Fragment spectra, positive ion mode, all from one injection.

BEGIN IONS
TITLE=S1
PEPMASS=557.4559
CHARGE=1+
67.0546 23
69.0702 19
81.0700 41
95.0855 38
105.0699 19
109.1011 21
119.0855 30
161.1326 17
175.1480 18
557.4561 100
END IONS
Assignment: Peaks explained: 119.0855 C9H11+, 95.0855 C7H11+, 81.0700 C6H9+. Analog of DG 36:6; mass difference -56.0262, -C3H4O. (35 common, 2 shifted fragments) So [M+H]+ of C36H60O4. The scaffold is a hypothesis. Retention 6.4 min.

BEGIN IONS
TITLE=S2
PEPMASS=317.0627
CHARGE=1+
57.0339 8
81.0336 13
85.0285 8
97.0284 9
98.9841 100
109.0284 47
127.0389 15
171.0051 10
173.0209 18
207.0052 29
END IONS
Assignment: Peaks explained: 207.0052 C6H8O6P+, 109.0284 C6H5O2+, 98.9841 H4O4P+. Composition C9H18O10P+; not identified further. Retention 6.4 min.

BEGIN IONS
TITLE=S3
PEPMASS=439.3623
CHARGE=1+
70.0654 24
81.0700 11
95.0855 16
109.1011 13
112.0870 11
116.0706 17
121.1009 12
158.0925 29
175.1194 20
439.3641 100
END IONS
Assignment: Fragments: 158.0925 C6H12N3O2+, 70.0654 C4H8N+. Formula only (level 4): C24H46N4O3, [M+H]+. Retention 6.5 min.

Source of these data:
Source given for the study: environmental samples
Acquired on: Q Exactive
Method: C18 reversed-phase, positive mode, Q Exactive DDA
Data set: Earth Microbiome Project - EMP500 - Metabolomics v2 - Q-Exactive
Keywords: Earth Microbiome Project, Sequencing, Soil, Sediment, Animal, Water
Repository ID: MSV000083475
